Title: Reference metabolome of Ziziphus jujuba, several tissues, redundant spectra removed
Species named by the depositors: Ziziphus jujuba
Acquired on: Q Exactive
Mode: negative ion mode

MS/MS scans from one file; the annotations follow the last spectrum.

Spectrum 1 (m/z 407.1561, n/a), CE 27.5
407.1560:100[precursor] 249.0615:20[C9H13O8-] 157.0872:45[C8H13O3-] 113.0246:18[C5H5O3-] 99.0090:7[C4H3O3-] 87.0089:5[C3H3O3-] 85.0296:16[C4H5O2-] 75.0088:15[C2H3O3-] 71.0139:13[C3H3O2-] 59.0138:18[C2H3O2-]
Spectrum 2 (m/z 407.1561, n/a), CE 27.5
407.1557:100[precursor] 267.0720:12[C9H15O9-] 249.0615:26[C9H13O8-] 157.0872:35[C8H13O3-] 113.0247:26[C5H5O3-] 85.0296:20[C4H5O2-] 75.0088:16[C2H3O3-] 71.0139:20[C3H3O2-] 59.0138:25[C2H3O2-] 57.0345:11[C3H5O-]
Spectrum 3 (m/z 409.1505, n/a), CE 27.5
361.1294:7[C19H21O7- loss of CH4O2] 195.0665:39[C10H11O4-] 180.0433:4 166.0594:6 165.0559:100[C9H9O3-] 150.0325:66[C8H6O3-•] 149.0247:13[C8H5O3-] 122.0378:8 61.9883:10 59.0138:12[C2H3O2-]
Spectrum 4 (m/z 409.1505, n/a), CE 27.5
361.1292:39[C19H21O7- loss of CH4O2] 301.1082:12[C17H17O5-] 213.0767:7[C10H13O5-] 195.0664:21[C10H11O4-] 165.0559:100[C9H9O3-] 164.0480:9 150.0325:60[C8H6O3-•] 149.0246:36[C8H5O3-] 147.0665:15[C6H11O4-] 59.0138:18[C2H3O2-]
Spectrum 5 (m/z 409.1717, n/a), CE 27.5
409.1713:100[precursor] 249.0614:15[C9H13O8-] 159.1029:89[C8H15O3-] 113.0247:22[C5H5O3-] 99.0089:10[C4H3O3-] 89.0245:9[C3H5O3-] 85.0296:16[C4H5O2-] 75.0088:14[C2H3O3-] 71.0139:17[C3H3O2-] 59.0138:30[C2H3O2-]
Spectrum 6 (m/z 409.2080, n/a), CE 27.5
349.1869:44[C16H29O8- loss of C2H4O2] 159.1028:16 147.0666:12 119.0353:12[C4H7O4-] 113.0247:19[C5H5O3-] 101.0246:21[C4H5O3-] 89.0246:33[C3H5O3-] 85.0296:12[C4H5O2-] 71.0139:34[C3H3O2-] 59.0138:100[C2H3O2-]
Spectrum 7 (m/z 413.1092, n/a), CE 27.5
189.0559:25[C11H9O3-] 166.0593:6 165.0559:100[C9H9O3-] 147.0454:49[C9H7O2-] 119.0504:11[C8H7O-] 113.0246:8[C5H5O3-] 103.0039:6[C3H3O4-] 72.9932:8[C2HO3-] 71.0139:6[C3H3O2-] 59.0138:11[C2H3O2-]
Spectrum 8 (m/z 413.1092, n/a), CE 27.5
189.0559:26[C11H9O3-] 165.0559:100[C9H9O3-] 147.0454:50[C9H7O2-] 119.0504:10[C8H7O-] 113.0247:6[C5H5O3-] 103.0038:6[C3H3O4-] 83.0139:5[C4H3O2-] 72.9931:10[C2HO3-] 71.0139:5[C3H3O2-] 59.0138:9[C2H3O2-]
Spectrum 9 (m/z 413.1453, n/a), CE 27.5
413.1454:64[precursor] 207.0663:4[C11H11O4-] 165.0560:7[C9H9O3-] 162.0281:6 161.0247:100[C9H5O3-] 147.0454:7[C9H7O2-] 135.0455:6[C8H7O2-] 133.0298:28[C8H5O2-] 71.0139:5[C3H3O2-] 59.0138:8[C2H3O2-]
Spectrum 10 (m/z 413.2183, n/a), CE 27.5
71.0138:6[C3H3O2-] 59.0138:100[C2H3O2-]
Spectrum 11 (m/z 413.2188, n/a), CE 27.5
89.0246:4[C3H5O3-] 71.0139:5[C3H3O2-] 61.9883:4 59.0138:100[C2H3O2-]
Spectrum 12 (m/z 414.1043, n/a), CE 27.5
414.1040:34[precursor] 252.0513:11[C11H10NO6-] 208.0616:10[C10H10NO4-] 164.0717:5[C9H10NO2-] 137.0246:5[C7H5O3-] 136.0406:100[C7H6NO2-] 118.0300:9[C7H4NO-] 115.0039:10[C4H3O4-] 93.0347:9[C6H5O-] 71.0139:9[C3H3O2-]

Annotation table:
1 (407.1561): The ion is C17H27O11-. Estimated probability 1.00.
2 (407.1561): The ion is C17H27O11-.
3 (409.1505): Ion C20H25O9-, likely [M-H]- of C20H26O9; structure open. Estimated probability 0.99.
Possible structures for C20H26O9 [M-H]- (probability): COc1cc(C(O)C(CO)Oc2ccc(C(O)C(O)CO)cc2OC)ccc1O 0.49; something else 0.51
4 (409.1505): Ion C20H25O9-, likely [M-H]- of C20H26O9; structure open.
Possible structures for C20H26O9 [M-H]- (probability): COc1cc(C(O)C(CO)Oc2ccc(C(O)C(O)CO)cc2OC)ccc1O 0.49; something else 0.51
5 (409.1717): The ion is best explained as C17H29O11-.
6 (409.2080): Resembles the [M+CH3COO]- spectrum of 2-(hydroxymethyl)-6-[[(1R,4S)-2,2,4-trimethyl-3-oxabicyclo[2.2.2]octan-5-yl]oxy]oxane-3,4,5-triol (CC1(C)OC2(C)CCC1CC2OC1OC(CO)C(O)C(O)C1O, m/z 391.1974); the precursor differs by +H2O. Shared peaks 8, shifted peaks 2. That gives C18H33O10-. Treat the relationship as a lead only.
7 (413.1092): Ion C18H21O11-, likely [M-H]- of C18H22O11; structure open.
8 (413.1092): Ion C18H21O11-, likely [M-H]- of C18H22O11; structure open.
9 (413.1453): Ion C19H25O10-, likely [M-H]- of C19H26O10; structure open. Likely class: Fatty Acyls. Estimated probability 0.99.
Possible structures for C19H26O10 [M-H]- (probability): CC(CCO)OC1OC(COC(=O)C=Cc2ccc(O)c(O)c2)C(O)C(O)C1O (in silico) 0.06; CC(O)C(C)OC1OC(COC(=O)C=Cc2ccc(O)c(O)c2)C(O)C(O)C1O (in silico) 0.05; something else 0.89
10 (413.2183): Ion C21H33O8-, likely [M-H]- of C21H34O8; structure open. Estimated probability 0.96.
Possible structures for C21H34O8 [M-H]- (probability): CC(=O)OC1C(OC(C)CCC2C(C)=CC(=O)CC2(C)C)OC(CO)C(O)C1O (in silico) 0.10; something else 0.90
11 (413.2188): Ion C21H33O8-, likely [M-H]- of C21H34O8; structure open.
Possible structures for C21H34O8 [M-H]- (probability): CC(=O)OC1C(OC(C)CCC2C(C)=CC(=O)CC2(C)C)OC(CO)C(O)C1O (in silico) 0.10; something else 0.90
12 (414.1043): Ion C17H20NO11-, likely [M-H]- of C17H21NO11; structure open. Likely class: Carboxylic acids and derivatives.
Possible structures for C17H21NO11 [M-H]- (probability): O=C(O)CC(NC(=O)c1ccccc1OC1OC(CO)C(O)C(O)C1O)C(=O)O (in silico) 0.22; something else 0.78
